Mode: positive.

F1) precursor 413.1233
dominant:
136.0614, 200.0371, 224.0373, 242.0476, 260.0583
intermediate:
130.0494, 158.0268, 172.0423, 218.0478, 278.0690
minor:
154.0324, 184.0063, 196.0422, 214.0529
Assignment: Likely formula C15H20N6O6S ([M+H]+, ion C15H21N6O6S+). RT 108 s.
Chance of each structure for C15H20N6O6S [M+H]+: CC(=O)NC(CSCC1OC(n2cnc3c(N)ncnc32)C(O)C1O)C(=O)O (in silico), p=19%; something else, p=81%
Fragment ions: 260.0583 C10H14NO5S+; 242.0476 C10H12NO4S+; 224.0373 C10H10NO3S+; 218.0478 C8H12NO4S+; 200.0371 C8H10NO3S+; 196.0422 C9H10NO2S+; 172.0423 C7H10NO2S+; 158.0268 C6H8NO2S+; 136.0614 C5H6N5+; 130.0494 C5H8NO3+

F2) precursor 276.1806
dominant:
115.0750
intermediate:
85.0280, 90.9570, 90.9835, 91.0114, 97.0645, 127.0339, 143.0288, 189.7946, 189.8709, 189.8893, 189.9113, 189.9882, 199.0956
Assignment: Composition C13H26NO5+; not identified further. RT 124 s.
Fragment ions: 199.0956 C10H15O4+ loss of C3H11NO; 115.0750 C6H11O2+; 97.0645 C6H9O+; 85.0280 C4H5O2+

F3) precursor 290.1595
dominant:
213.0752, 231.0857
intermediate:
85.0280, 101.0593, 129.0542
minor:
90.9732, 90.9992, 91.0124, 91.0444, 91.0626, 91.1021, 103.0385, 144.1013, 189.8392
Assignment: Composition C13H24NO6+; not identified further. RT 144 s.
Fragment ions: 231.0857 C10H15O6+ loss of C3H9N; 213.0752 C10H13O5+ loss of C3H11NO; 129.0542 C6H9O3+; 101.0593 C5H9O2+; 85.0280 C4H5O2+

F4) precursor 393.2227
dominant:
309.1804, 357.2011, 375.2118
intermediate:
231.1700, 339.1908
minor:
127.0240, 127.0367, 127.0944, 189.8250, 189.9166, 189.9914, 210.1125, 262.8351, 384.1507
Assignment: Likely formula C17H32N2O8 ([M+H]+, ion C17H33N2O8+). RT 245 s.
Fragment ions: 375.2118 C17H31N2O7+ loss of H2O; 357.2011 C17H29N2O6+ loss of 2 H2O; 339.1908 C17H27N2O5+ loss of 3 H2O; 309.1804 C16H25N2O4+ loss of CH8O4; 231.1700 C11H23N2O3+

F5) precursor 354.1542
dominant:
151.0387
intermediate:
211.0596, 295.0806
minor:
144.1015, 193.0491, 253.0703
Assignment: Composition C17H24NO7+; not identified further. RT 263 s.
Fragment ions: 295.0806 C14H15O7+ loss of C3H9N; 211.0596 C10H11O5+; 151.0387 C8H7O3+

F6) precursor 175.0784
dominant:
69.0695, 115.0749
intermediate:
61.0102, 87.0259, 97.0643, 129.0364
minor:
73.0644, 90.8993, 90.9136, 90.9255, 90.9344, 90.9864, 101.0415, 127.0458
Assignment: Composition C8H15O2S+; not identified further. RT 275 s.
Fragment ions: 129.0364 C6H9OS+ loss of C2H6O; 115.0749 C6H11O2+ loss of C2H4S; 97.0643 C6H9O+ loss of C2H6OS; 87.0259 C4H7S+ loss of C4H8O2; 73.0644 C4H9O+; 69.0695 C5H9+; 61.0102 C2H5S+

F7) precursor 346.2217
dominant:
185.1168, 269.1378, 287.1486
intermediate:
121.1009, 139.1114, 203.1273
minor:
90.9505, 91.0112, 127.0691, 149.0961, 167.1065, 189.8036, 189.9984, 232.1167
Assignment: Composition C17H32NO6+; not identified further. RT 359 s.
Fragment ions: 287.1486 C14H23O6+ loss of C3H9N; 269.1378 C14H21O5+ loss of C3H11NO; 203.1273 C10H19O4+; 185.1168 C10H17O3+; 139.1114 C9H15O+; 121.1009 C9H13+

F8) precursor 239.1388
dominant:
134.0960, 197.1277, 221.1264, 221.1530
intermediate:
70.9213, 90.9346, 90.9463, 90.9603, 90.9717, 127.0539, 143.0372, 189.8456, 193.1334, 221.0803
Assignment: Composition C12H19N2O3+; not identified further. RT 371 s.
Fragment ions: 197.1277 C10H17N2O2+ loss of C2H2O; 193.1334 C11H17N2O+ loss of CH2O2; 134.0960 C9H12N+; 127.0539 C10H7+

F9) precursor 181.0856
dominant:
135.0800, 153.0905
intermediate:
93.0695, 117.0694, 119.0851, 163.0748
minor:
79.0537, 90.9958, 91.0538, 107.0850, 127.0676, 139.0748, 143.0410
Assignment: Composition C10H13O3+; not identified further. RT 372 s.
Fragment ions: 163.0748 C10H11O2+ loss of H2O; 153.0905 C9H13O2+ loss of CO; 135.0800 C9H11O+ loss of CH2O2; 119.0851 C9H11+ loss of CH2O3; 117.0694 C9H9+ loss of CH2O2 + H2O; 93.0695 C7H9+ loss of C3H4O3

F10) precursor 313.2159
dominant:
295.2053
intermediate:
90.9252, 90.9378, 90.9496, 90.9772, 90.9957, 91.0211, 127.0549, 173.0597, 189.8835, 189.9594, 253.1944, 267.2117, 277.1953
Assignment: Composition C21H29O2+; not identified further. RT 411 s.
Chance of each structure: 6beta-hydroxyprogesterone, CC(=O)C1CCC2C3CC(O)C4=CC(=O)CCC4(C)C3CCC12C as [M+H-H2O]+, p=23%; CC(=O)C1CCC2C3=CC=C4CC(O)CCC4(C)C3=CCC12C as [M+H]+, p=3%; something else, p=74%
Fragment ions: 295.2053 C21H27O+ loss of H2O; 277.1953 C21H25+ loss of 2 H2O; 253.1944 C19H25+ loss of C2H4O2; 173.0597 C11H9O2+; 127.0549 C10H7+

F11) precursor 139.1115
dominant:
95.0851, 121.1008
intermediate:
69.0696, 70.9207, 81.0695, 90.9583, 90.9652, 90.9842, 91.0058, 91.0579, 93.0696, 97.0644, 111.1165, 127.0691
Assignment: Composition C9H15O+; not identified further. RT 424 s.
Fragment ions: 121.1008 C9H13+ loss of H2O; 111.1165 C8H15+ loss of CO; 97.0644 C6H9O+ loss of C3H6; 95.0851 C7H11+ loss of C2H4O; 93.0696 C7H9+ loss of C2H6O; 81.0695 C6H9+ loss of C3H6O; 69.0696 C5H9+ loss of C4H6O

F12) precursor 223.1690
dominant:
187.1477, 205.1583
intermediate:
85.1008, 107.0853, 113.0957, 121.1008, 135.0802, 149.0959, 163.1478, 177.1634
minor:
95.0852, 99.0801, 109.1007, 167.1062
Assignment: Likely formula C14H22O2 ([M+H]+, ion C14H23O2+). RT 435 s.
Fragment ions: 205.1583 C14H21O+ loss of H2O; 187.1477 C14H19+ loss of 2 H2O; 177.1634 C13H21+ loss of CH2O2; 167.1062 C10H15O2+ loss of C4H8; 163.1478 C12H19+ loss of C2H4O2; 149.0959 C10H13O+ loss of C4H10O; 135.0802 C9H11O+ loss of C5H12O; 121.1008 C9H13+; 113.0957 C7H13O+; 109.1007 C8H13+; 107.0853 C8H11+; 99.0801 C6H11O+; 95.0852 C7H11+; 85.1008 C6H13+

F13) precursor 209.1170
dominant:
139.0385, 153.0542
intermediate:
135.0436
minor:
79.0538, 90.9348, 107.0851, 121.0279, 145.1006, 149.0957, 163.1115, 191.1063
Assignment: Composition C12H17O3+; not identified further. RT 519 s.
Fragment ions: 153.0542 C8H9O3+ loss of C4H8; 139.0385 C7H7O3+ loss of C5H10; 135.0436 C8H7O2+ loss of C4H10O

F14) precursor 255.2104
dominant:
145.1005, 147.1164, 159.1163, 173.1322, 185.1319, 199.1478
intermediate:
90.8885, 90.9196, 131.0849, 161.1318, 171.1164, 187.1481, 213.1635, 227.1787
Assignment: Composition C19H27+; not identified further. RT 526 s.
Fragment ions: 227.1787 C17H23+ loss of C2H4; 213.1635 C16H21+ loss of C3H6; 199.1478 C15H19+ loss of C4H8; 187.1481 C14H19+ loss of C5H8; 185.1319 C14H17+ loss of C5H10; 173.1322 C13H17+ loss of C6H10; 171.1164 C13H15+ loss of C6H12; 161.1318 C12H17+ loss of C7H10; 159.1163 C12H15+ loss of C7H12; 147.1164 C11H15+; 145.1005 C11H13+; 131.0849 C10H11+

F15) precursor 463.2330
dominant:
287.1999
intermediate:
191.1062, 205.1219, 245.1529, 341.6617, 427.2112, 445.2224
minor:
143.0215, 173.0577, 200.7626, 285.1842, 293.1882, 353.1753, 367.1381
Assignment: Composition C25H35O8+; not identified further. RT 568 s.
Fragment ions: 445.2224 C25H33O7+ loss of H2O; 427.2112 C25H31O6+ loss of 2 H2O; 367.1381 C18H23O8+ loss of C7H12; 287.1999 C19H27O2+; 245.1529 C16H21O2+; 205.1219 C13H17O2+; 191.1062 C12H15O2+

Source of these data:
Source: Homo sapiens
MS platform: LTQ Orbitrap
This injection: treatment: blueberry (Vaccinium corymbosum) supplement; material: urine; method: positive ionization, DDA, LTQ Orbitrap; time: 240 min
Title: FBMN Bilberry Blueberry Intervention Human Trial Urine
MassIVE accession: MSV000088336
